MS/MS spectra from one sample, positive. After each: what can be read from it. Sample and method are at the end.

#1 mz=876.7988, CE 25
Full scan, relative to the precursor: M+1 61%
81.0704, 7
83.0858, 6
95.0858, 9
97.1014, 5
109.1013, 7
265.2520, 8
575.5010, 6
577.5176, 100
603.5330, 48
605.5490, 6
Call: Level 3: TG 52:2 | C55H102O6 | [M+NH4]+. Observed at 17.7 min.
Peak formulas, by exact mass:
- m/z 81.0704 C6H9+
- m/z 83.0858 C6H11+
- m/z 95.0858 C7H11+
- m/z 97.1014 C7H13+
- m/z 109.1013 C8H13+
- m/z 265.2520 C18H33O+
- m/z 577.5176 C37H69O4+
- m/z 605.5490 C39H73O4+

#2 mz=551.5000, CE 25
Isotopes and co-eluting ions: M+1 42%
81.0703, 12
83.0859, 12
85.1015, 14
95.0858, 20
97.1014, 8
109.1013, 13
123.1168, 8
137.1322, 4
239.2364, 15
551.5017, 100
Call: Composition C35H67O4+; not identified further. Class: Glycerolipids. (p = 1.00). Observed at 17.7 min.
Peak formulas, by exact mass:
- m/z 81.0703 C6H9+
- m/z 83.0859 C6H11+
- m/z 85.1015 C6H13+
- m/z 95.0858 C7H11+
- m/z 97.1014 C7H13+
- m/z 109.1013 C8H13+
- m/z 123.1168 C9H15+
- m/z 137.1322 C10H17+
- m/z 239.2364 C16H31O+
- m/z 551.5017 C35H67O4+ precursor

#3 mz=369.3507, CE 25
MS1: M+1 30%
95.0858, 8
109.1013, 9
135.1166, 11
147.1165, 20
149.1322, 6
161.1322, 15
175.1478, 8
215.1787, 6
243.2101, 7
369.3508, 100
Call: Composition C27H45+; not identified further. Class: Steroids and steroid derivatives. May be an in-source fragment. (p = 1.00). Observed at 17.7 min.
Peak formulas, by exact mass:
- m/z 95.0858 C7H11+
- m/z 109.1013 C8H13+
- m/z 135.1166 C10H15+
- m/z 147.1165 C11H15+
- m/z 149.1322 C11H17+
- m/z 161.1322 C12H17+
- m/z 175.1478 C13H19+ (loss of C14H26)
- m/z 215.1787 C16H23+ (loss of C11H22)
- m/z 243.2101 C18H27+ (loss of C9H18)
- m/z 369.3508 C27H45+ precursor

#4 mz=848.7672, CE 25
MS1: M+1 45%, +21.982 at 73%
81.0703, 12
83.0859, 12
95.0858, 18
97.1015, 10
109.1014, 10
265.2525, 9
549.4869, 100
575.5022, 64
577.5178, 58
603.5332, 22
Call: triacylglycerol; TG 50:2; C53H98O6; [M+NH4]+. Only the total of carbons and double bonds is known. Observed at 17.7 min.
Peak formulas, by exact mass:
- m/z 81.0703 C6H9+
- m/z 83.0859 C6H11+
- m/z 95.0858 C7H11+
- m/z 97.1015 C7H13+
- m/z 109.1014 C8H13+
- m/z 265.2525 C18H33O+
- m/z 549.4869 C35H65O4+
- m/z 575.5022 C37H67O4+
- m/z 577.5178 C37H69O4+
- m/z 603.5332 C39H71O4+

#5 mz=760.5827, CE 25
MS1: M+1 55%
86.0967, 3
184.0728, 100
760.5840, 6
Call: C42H83NO8P+; most likely C42H82NO8P as [M+H]+. No structure assigned. Class: Glycerophospholipids. (p = 0.94). Observed at 17.7 min.
Peak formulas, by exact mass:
- m/z 184.0728 C5H15NO4P+
- m/z 760.5840 C42H83NO8P+ precursor

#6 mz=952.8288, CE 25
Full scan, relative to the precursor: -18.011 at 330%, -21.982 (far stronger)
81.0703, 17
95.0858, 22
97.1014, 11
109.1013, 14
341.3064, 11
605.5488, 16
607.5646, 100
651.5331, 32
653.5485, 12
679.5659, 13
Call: C61H110NO6+; most likely C61H106O6 as [M+NH4]+. No structure assigned. Class: Glycerolipids. (p = 0.97). Observed at 17.7 min.
Peak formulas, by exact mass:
- m/z 81.0703 C6H9+
- m/z 95.0858 C7H11+
- m/z 97.1014 C7H13+
- m/z 109.1013 C8H13+
- m/z 607.5646 C39H75O4+
- m/z 651.5331 C43H71O4+
- m/z 679.5659 C45H75O4+

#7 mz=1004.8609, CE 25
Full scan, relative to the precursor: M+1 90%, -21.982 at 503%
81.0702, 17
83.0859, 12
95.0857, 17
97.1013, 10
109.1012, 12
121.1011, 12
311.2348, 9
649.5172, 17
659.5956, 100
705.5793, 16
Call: C65H114NO6+; most likely C65H110O6 as [M+NH4]+. No structure assigned. Class: Glycerolipids. (p = 0.98). Observed at 17.7 min.
Peak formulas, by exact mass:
- m/z 81.0702 C6H9+
- m/z 83.0859 C6H11+
- m/z 95.0857 C7H11+
- m/z 97.1013 C7H13+
- m/z 109.1012 C8H13+
- m/z 121.1011 C9H13+
- m/z 659.5956 C43H79O4+

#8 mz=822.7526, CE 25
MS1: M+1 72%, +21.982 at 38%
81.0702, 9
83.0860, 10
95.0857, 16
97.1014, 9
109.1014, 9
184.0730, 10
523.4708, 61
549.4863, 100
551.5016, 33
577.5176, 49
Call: Level 3: TG 48:1 | C51H96O6 | [M+NH4]+. Only the total of carbons and double bonds is known. Observed at 17.7 min.
Peak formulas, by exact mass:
- m/z 81.0702 C6H9+
- m/z 83.0860 C6H11+
- m/z 95.0857 C7H11+
- m/z 97.1014 C7H13+
- m/z 109.1014 C8H13+
- m/z 523.4708 C33H63O4+
- m/z 549.4863 C35H65O4+
- m/z 577.5176 C37H69O4+

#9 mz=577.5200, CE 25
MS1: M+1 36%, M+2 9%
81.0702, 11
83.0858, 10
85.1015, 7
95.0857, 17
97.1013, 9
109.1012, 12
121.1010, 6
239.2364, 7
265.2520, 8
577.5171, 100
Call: Composition C37H69O4+; not identified further. Class: Glycerolipids. (p = 1.00). Observed at 17.7 min.
Peak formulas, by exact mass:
- m/z 81.0702 C6H9+
- m/z 83.0858 C6H11+
- m/z 85.1015 C6H13+
- m/z 95.0857 C7H11+
- m/z 97.1013 C7H13+
- m/z 109.1012 C8H13+
- m/z 121.1010 C9H13+
- m/z 239.2364 C16H31O+
- m/z 265.2520 C18H33O+
- m/z 577.5171 C37H69O4+ precursor

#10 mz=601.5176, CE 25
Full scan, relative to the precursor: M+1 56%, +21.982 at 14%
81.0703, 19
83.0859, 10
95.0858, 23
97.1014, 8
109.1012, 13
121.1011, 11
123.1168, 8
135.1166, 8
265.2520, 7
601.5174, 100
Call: Composition C39H69O4+; not identified further. (p = 1.00). Observed at 17.7 min.
Peak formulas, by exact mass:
- m/z 81.0703 C6H9+
- m/z 83.0859 C6H11+
- m/z 95.0858 C7H11+
- m/z 97.1014 C7H13+
- m/z 109.1012 C8H13+
- m/z 121.1011 C9H13+
- m/z 123.1168 C9H15+
- m/z 135.1166 C10H15+
- m/z 265.2520 C18H33O+
- m/z 601.5174 C39H69O4+ precursor

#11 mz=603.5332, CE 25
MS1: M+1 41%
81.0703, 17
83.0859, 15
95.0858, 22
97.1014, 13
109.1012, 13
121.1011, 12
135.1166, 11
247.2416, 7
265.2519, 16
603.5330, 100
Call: Composition C39H71O4+; not identified further. Class: Glycerolipids. (p = 1.00). Observed at 17.7 min.
Peak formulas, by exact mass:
- m/z 81.0703 C6H9+
- m/z 83.0859 C6H11+
- m/z 95.0858 C7H11+
- m/z 97.1014 C7H13+
- m/z 109.1012 C8H13+
- m/z 121.1011 C9H13+
- m/z 135.1166 C10H15+
- m/z 247.2416 C18H31+
- m/z 265.2519 C18H33O+
- m/z 603.5330 C39H71O4+ precursor

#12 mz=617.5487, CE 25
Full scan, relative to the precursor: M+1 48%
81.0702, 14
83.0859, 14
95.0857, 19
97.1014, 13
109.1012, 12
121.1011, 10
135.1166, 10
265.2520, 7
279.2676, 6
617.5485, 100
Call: Composition C40H73O4+; not identified further. Class: Glycerolipids. (p = 0.99). Observed at 17.7 min.
Peak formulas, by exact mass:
- m/z 81.0702 C6H9+
- m/z 83.0859 C6H11+
- m/z 95.0857 C7H11+
- m/z 97.1014 C7H13+
- m/z 109.1012 C8H13+
- m/z 121.1011 C9H13+
- m/z 135.1166 C10H15+
- m/z 265.2520 C18H33O+
- m/z 279.2676 C19H35O+
- m/z 617.5485 C40H73O4+ precursor

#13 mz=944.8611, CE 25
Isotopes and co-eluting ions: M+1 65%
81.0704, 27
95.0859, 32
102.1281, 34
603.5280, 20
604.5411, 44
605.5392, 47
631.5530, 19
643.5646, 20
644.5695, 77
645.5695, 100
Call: Composition C60H114NO6+; not identified further. Class: Glycerolipids. (p = 0.98). Observed at 17.7 min.
Peak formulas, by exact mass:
- m/z 81.0704 C6H9+
- m/z 95.0859 C7H11+
- m/z 604.5411 C39H72O4+•
- m/z 605.5392 C38H71NO4+•
- m/z 631.5530 C40H73NO4+•
- m/z 643.5646 C42H75O4+
- m/z 645.5695 C41H75NO4+•

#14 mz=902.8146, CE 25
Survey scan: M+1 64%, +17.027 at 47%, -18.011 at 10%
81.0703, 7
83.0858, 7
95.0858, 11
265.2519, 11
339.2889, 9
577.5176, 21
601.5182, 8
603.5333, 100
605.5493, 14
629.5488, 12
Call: [M+NH4]+ of TG 54:3, C57H104O6 (rule-based lipid annotation). Observed at 17.7 min.
Peak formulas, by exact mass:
- m/z 81.0703 C6H9+
- m/z 83.0858 C6H11+
- m/z 95.0858 C7H11+
- m/z 265.2519 C18H33O+
- m/z 339.2889 C21H39O3+
- m/z 577.5176 C37H69O4+
- m/z 601.5182 C39H69O4+
- m/z 603.5333 C39H71O4+
- m/z 605.5493 C39H73O4+
- m/z 629.5488 C41H73O4+

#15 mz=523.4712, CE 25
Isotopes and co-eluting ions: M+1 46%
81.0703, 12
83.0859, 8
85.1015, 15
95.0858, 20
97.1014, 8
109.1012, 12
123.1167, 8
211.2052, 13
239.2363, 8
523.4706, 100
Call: Tentative composition C33H63O4+. (p = 0.66). Observed at 17.7 min.
Peak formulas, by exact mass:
- m/z 81.0703 C6H9+
- m/z 83.0859 C6H11+
- m/z 85.1015 C6H13+
- m/z 95.0858 C7H11+
- m/z 97.1014 C7H13+
- m/z 109.1012 C8H13+
- m/z 123.1167 C9H15+
- m/z 211.2052 C14H27O+
- m/z 239.2363 C16H31O+
- m/z 523.4706 C33H63O4+ precursor

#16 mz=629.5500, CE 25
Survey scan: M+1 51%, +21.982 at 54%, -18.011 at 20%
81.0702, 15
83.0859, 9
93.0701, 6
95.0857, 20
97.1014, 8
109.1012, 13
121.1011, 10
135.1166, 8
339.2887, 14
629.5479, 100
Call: Tentative composition C41H73O4+. Observed at 17.7 min.
Peak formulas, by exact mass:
- m/z 81.0702 C6H9+
- m/z 83.0859 C6H11+
- m/z 93.0701 C7H9+
- m/z 95.0857 C7H11+
- m/z 97.1014 C7H13+
- m/z 109.1012 C8H13+
- m/z 121.1011 C9H13+
- m/z 135.1166 C10H15+
- m/z 339.2887 C21H39O3+
- m/z 629.5479 C41H73O4+ precursor

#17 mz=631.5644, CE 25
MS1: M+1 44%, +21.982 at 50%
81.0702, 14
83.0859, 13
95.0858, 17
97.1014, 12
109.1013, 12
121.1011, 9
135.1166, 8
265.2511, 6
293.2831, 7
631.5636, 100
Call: Composition C41H75O4+; not identified further. Class: Glycerolipids. (p = 0.95). Observed at 17.7 min.
Peak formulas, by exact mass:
- m/z 81.0702 C6H9+
- m/z 83.0859 C6H11+
- m/z 95.0858 C7H11+
- m/z 97.1014 C7H13+
- m/z 109.1013 C8H13+
- m/z 121.1011 C9H13+
- m/z 135.1166 C10H15+
- m/z 631.5636 C41H75O4+ precursor

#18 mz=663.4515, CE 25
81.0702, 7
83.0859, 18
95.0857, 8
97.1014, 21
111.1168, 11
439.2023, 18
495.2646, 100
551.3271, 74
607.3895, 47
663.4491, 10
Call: Tentative: Tris(2,4-di-tert-butylphenyl)phosphate (C42H63O4P, [M+H]+), C(C)(C)(C)c1cc(C(C)(C)C)ccc1OP(=O)(Oc1ccc(C(C)(C)C)cc1C(C)(C)C)Oc1ccc(C(C)(C)C)cc1C(C)(C)C, or a close isomer. Class: Organic acids and derivatives > Organic phosphoric acids and derivatives. Observed at 17.7 min.
Peak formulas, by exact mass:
- m/z 439.2023 C26H32O4P+
- m/z 495.2646 C30H40O4P+ (loss of C12H24)
- m/z 551.3271 C34H48O4P+ (loss of C8H16)
- m/z 607.3895 C38H56O4P+ (loss of C4H8)
- m/z 663.4491 C42H64O4P+ precursor

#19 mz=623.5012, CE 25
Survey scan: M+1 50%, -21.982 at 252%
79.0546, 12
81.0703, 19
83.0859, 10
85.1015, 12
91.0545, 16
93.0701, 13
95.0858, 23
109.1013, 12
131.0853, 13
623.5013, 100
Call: C41H67O4+; most likely C41H68O5 as [M+H-H2O]+. No structure assigned. Class: Glycerolipids. (p = 0.94). Observed at 17.7 min.
Peak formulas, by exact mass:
- m/z 79.0546 C6H7+
- m/z 81.0703 C6H9+
- m/z 83.0859 C6H11+
- m/z 85.1015 C6H13+
- m/z 91.0545 C7H7+
- m/z 93.0701 C7H9+
- m/z 95.0858 C7H11+
- m/z 109.1013 C8H13+
- m/z 131.0853 C10H11+
- m/z 623.5013 C41H67O4+ precursor

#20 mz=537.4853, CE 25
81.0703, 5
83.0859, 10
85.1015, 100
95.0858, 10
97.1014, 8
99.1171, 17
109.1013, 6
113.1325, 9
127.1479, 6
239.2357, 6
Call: Composition C34H65O4+; not identified further. (p = 0.98). Observed at 17.7 min.
Peak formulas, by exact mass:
- m/z 81.0703 C6H9+
- m/z 83.0859 C6H11+
- m/z 85.1015 C6H13+
- m/z 95.0858 C7H11+
- m/z 97.1014 C7H13+
- m/z 99.1171 C7H15+
- m/z 109.1013 C8H13+
- m/z 113.1325 C8H17+
- m/z 127.1479 C9H19+

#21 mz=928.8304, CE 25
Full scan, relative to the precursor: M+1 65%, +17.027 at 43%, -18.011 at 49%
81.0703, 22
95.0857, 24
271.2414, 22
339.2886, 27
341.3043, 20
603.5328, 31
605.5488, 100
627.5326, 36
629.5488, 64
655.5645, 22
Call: Level 3: TG 56:4 | C59H106O6 | [M+NH4]+. Observed at 17.7 min.
Peak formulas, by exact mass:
- m/z 81.0703 C6H9+
- m/z 95.0857 C7H11+
- m/z 271.2414 C20H31+
- m/z 339.2886 C21H39O3+
- m/z 341.3043 C21H41O3+
- m/z 629.5488 C41H73O4+
- m/z 655.5645 C43H75O4+

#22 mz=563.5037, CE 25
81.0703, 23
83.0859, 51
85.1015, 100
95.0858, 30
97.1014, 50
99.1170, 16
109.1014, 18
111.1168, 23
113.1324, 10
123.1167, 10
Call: C36H67O4+; most likely C36H68O5 as [M+H-H2O]+. No structure assigned. Class: Glycerolipids. (p = 0.91). Observed at 17.7 min.
Peak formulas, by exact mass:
- m/z 81.0703 C6H9+
- m/z 83.0859 C6H11+
- m/z 85.1015 C6H13+
- m/z 95.0858 C7H11+
- m/z 97.1014 C7H13+
- m/z 99.1170 C7H15+
- m/z 109.1014 C8H13+
- m/z 111.1168 C8H15+
- m/z 113.1324 C8H17+
- m/z 123.1167 C9H15+

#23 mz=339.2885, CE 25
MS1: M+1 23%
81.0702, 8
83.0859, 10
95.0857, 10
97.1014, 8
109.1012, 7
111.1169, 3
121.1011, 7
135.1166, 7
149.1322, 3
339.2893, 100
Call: Composition C21H39O3+; not identified further. Class: Glycerolipids. May be an in-source fragment. (p = 1.00). Observed at 17.8 min.
Peak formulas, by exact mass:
- m/z 81.0702 C6H9+
- m/z 83.0859 C6H11+
- m/z 95.0857 C7H11+
- m/z 97.1014 C7H13+
- m/z 109.1012 C8H13+
- m/z 111.1169 C8H15+
- m/z 121.1011 C9H13+
- m/z 135.1166 C10H15+
- m/z 149.1322 C11H17+ (loss of C10H22O3)
- m/z 339.2893 C21H39O3+ precursor

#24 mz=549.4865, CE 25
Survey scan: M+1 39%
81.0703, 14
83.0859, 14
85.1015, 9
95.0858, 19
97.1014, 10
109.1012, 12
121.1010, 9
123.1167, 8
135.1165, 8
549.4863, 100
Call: Composition C35H65O4+; not identified further. Class: Glycerolipids. (p = 1.00). Observed at 17.8 min.
Peak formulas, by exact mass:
- m/z 81.0703 C6H9+
- m/z 83.0859 C6H11+
- m/z 85.1015 C6H13+
- m/z 95.0858 C7H11+
- m/z 97.1014 C7H13+
- m/z 109.1012 C8H13+
- m/z 121.1010 C9H13+
- m/z 123.1167 C9H15+
- m/z 135.1165 C10H15+
- m/z 549.4863 C35H65O4+ precursor

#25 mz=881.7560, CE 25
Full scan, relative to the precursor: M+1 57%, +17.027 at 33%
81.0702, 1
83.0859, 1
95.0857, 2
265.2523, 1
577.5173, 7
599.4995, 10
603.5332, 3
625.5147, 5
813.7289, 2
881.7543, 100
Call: C55H102NaO6+; most likely C55H102O6 as [M+Na]+. No structure assigned. Class: Glycerolipids. (p = 0.96). Observed at 17.8 min.
Peak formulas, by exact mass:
- m/z 81.0702 C6H9+
- m/z 83.0859 C6H11+
- m/z 95.0857 C7H11+
- m/z 265.2523 C18H33O+
- m/z 577.5173 C35H70NaO4+
- m/z 599.4995 C37H68NaO4+
- m/z 813.7289 C51H98NaO5+ (loss of C4H4O)
- m/z 881.7543 C55H102NaO6+ precursor

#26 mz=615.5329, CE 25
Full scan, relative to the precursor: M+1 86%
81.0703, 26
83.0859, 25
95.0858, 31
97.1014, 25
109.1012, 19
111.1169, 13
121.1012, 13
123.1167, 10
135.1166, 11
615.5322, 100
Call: C40H71O4+; most likely C40H72O5 as [M+H-H2O]+. No structure assigned. Class: Glycerolipids. (p = 0.92). Observed at 17.8 min.
Peak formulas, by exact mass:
- m/z 81.0703 C6H9+
- m/z 83.0859 C6H11+
- m/z 95.0858 C7H11+
- m/z 97.1014 C7H13+
- m/z 109.1012 C8H13+
- m/z 111.1169 C8H15+
- m/z 121.1012 C9H13+
- m/z 123.1167 C9H15+
- m/z 135.1166 C10H15+
- m/z 615.5322 C40H71O4+ precursor

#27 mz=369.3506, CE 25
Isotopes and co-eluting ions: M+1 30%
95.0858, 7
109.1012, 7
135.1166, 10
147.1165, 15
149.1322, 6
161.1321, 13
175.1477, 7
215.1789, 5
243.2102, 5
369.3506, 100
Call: Composition C27H45+; not identified further. May be an in-source fragment. (p = 1.00). Observed at 17.8 min.
Peak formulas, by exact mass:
- m/z 95.0858 C7H11+
- m/z 109.1012 C8H13+
- m/z 135.1166 C10H15+
- m/z 147.1165 C11H15+
- m/z 149.1322 C11H17+
- m/z 161.1321 C12H17+
- m/z 175.1477 C13H19+ (loss of C14H26)
- m/z 215.1789 C16H23+ (loss of C11H22)
- m/z 243.2102 C18H27+ (loss of C9H18)
- m/z 369.3506 C27H45+ precursor

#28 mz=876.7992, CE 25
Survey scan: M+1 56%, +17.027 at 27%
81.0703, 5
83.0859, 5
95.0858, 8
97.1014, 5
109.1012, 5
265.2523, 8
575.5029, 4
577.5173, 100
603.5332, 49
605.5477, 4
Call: Lipid: TG 52:2 (C55H102O6, [M+NH4]+). Only the total of carbons and double bonds is known. Observed at 17.8 min.
Peak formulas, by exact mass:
- m/z 81.0703 C6H9+
- m/z 83.0859 C6H11+
- m/z 95.0858 C7H11+
- m/z 97.1014 C7H13+
- m/z 109.1012 C8H13+
- m/z 265.2523 C18H33O+
- m/z 575.5029 C37H67O4+
- m/z 603.5332 C39H71O4+

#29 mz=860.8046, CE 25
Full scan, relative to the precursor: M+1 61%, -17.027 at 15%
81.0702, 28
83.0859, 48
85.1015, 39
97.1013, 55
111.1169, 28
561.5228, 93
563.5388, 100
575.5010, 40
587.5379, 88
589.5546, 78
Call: Tentative composition C55H106NO5+. Observed at 17.8 min.
Peak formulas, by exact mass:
- m/z 81.0702 C6H9+
- m/z 83.0859 C6H11+
- m/z 85.1015 C6H13+
- m/z 97.1013 C7H13+
- m/z 111.1169 C8H15+
- m/z 561.5228 C37H69O3+
- m/z 563.5388 C37H71O3+
- m/z 589.5546 C39H73O3+

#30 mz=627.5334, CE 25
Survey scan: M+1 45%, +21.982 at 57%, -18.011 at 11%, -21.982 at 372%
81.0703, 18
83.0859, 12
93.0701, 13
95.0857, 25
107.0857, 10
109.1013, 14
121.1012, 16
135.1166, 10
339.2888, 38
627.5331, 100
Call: Composition C41H71O4+; not identified further. Class: Glycerolipids. (p = 0.98). Observed at 17.8 min.
Peak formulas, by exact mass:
- m/z 81.0703 C6H9+
- m/z 83.0859 C6H11+
- m/z 93.0701 C7H9+
- m/z 95.0857 C7H11+
- m/z 107.0857 C8H11+
- m/z 109.1013 C8H13+
- m/z 121.1012 C9H13+
- m/z 135.1166 C10H15+
- m/z 339.2888 C21H39O3+
- m/z 627.5331 C41H71O4+ precursor

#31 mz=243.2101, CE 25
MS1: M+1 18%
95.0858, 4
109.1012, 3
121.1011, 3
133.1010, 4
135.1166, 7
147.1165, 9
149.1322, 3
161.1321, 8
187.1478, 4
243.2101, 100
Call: Composition C18H27+; not identified further. (p = 1.00). Observed at 17.8 min.
Peak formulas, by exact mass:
- m/z 95.0858 C7H11+ (loss of C11H16)
- m/z 109.1012 C8H13+ (loss of C10H14)
- m/z 121.1011 C9H13+ (loss of C9H14)
- m/z 133.1010 C10H13+ (loss of C8H14)
- m/z 135.1166 C10H15+ (loss of C8H12)
- m/z 147.1165 C11H15+ (loss of C7H12)
- m/z 149.1322 C11H17+ (loss of C7H10)
- m/z 161.1321 C12H17+ (loss of C6H10)
- m/z 187.1478 C14H19+ (loss of C4H8)
- m/z 243.2101 C18H27+ precursor

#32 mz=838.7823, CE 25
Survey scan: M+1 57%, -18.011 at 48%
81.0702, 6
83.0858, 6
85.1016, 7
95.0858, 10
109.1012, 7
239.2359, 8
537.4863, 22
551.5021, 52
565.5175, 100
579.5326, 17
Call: [M+NH4]+ of TG 49:0, C52H100O6 (rule-based lipid annotation). Observed at 17.8 min.
Peak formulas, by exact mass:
- m/z 81.0702 C6H9+
- m/z 83.0858 C6H11+
- m/z 85.1016 C6H13+
- m/z 95.0858 C7H11+
- m/z 109.1012 C8H13+
- m/z 551.5021 C35H67O4+

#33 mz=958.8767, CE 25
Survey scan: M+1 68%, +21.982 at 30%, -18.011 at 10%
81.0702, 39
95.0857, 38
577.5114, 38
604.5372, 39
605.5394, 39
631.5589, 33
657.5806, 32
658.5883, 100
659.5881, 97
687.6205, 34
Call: Composition C61H116NO6+; not identified further. Class: Glycerolipids. (p = 0.99). Observed at 17.8 min.
Peak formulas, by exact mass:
- m/z 81.0702 C6H9+
- m/z 95.0857 C7H11+
- m/z 605.5394 C38H71NO4+•
- m/z 657.5806 C43H77O4+
- m/z 658.5883 C43H78O4+•

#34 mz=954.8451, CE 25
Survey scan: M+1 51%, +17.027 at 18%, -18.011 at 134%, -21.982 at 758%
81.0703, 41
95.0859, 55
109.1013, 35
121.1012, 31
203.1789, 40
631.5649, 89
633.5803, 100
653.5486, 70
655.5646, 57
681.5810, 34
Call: Composition C61H112NO6+; not identified further. Class: Glycerolipids. (p = 0.99). Observed at 17.8 min.
Peak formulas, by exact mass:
- m/z 81.0703 C6H9+
- m/z 95.0859 C7H11+
- m/z 109.1013 C8H13+
- m/z 121.1012 C9H13+
- m/z 203.1789 C15H23+
- m/z 631.5649 C41H75O4+
- m/z 633.5803 C41H77O4+
- m/z 655.5646 C43H75O4+
- m/z 681.5810 C45H77O4+

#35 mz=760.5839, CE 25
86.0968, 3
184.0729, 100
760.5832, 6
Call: C42H83NO8P+; most likely C42H82NO8P as [M+H]+. No structure assigned. Class: Glycerophospholipids. (p = 0.94). Observed at 17.8 min.
Peak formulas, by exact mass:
- m/z 184.0729 C5H15NO4P+
- m/z 760.5832 C42H83NO8P+ precursor

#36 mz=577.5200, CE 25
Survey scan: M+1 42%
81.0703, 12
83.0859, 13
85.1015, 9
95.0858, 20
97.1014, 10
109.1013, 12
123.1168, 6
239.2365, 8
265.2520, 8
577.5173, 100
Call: Composition C37H69O4+; not identified further. (p = 1.00). Observed at 17.8 min.
Peak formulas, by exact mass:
- m/z 81.0703 C6H9+
- m/z 83.0859 C6H11+
- m/z 85.1015 C6H13+
- m/z 95.0858 C7H11+
- m/z 97.1014 C7H13+
- m/z 109.1013 C8H13+
- m/z 123.1168 C9H15+
- m/z 239.2365 C16H31O+
- m/z 265.2520 C18H33O+
- m/z 577.5173 C37H69O4+ precursor

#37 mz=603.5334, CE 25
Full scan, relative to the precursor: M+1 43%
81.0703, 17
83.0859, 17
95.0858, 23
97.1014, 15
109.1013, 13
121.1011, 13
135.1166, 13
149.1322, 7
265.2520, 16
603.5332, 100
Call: Composition C39H71O4+; not identified further. (p = 1.00). Observed at 17.8 min.
Peak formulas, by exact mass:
- m/z 81.0703 C6H9+
- m/z 83.0859 C6H11+
- m/z 95.0858 C7H11+
- m/z 97.1014 C7H13+
- m/z 109.1013 C8H13+
- m/z 121.1011 C9H13+
- m/z 135.1166 C10H15+
- m/z 149.1322 C11H17+
- m/z 265.2520 C18H33O+
- m/z 603.5332 C39H71O4+ precursor

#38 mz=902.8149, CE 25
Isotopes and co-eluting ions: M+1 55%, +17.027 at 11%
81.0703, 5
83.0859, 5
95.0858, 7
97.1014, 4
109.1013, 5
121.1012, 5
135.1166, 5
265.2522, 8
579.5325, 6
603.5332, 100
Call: [M+NH4]+ of TG 54:3, C57H104O6 (rule-based lipid annotation). Observed at 17.8 min.
Peak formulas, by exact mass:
- m/z 81.0703 C6H9+
- m/z 83.0859 C6H11+
- m/z 95.0858 C7H11+
- m/z 97.1014 C7H13+
- m/z 109.1013 C8H13+
- m/z 121.1012 C9H13+
- m/z 135.1166 C10H15+
- m/z 265.2522 C18H33O+
- m/z 603.5332 C39H71O4+

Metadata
Organism: Homo sapiens
Acquired on: ABI Sciex 6600 TripleTOF
Material: Cultured cells
Strain: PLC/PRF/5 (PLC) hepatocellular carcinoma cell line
Genotype: wild type
Sample: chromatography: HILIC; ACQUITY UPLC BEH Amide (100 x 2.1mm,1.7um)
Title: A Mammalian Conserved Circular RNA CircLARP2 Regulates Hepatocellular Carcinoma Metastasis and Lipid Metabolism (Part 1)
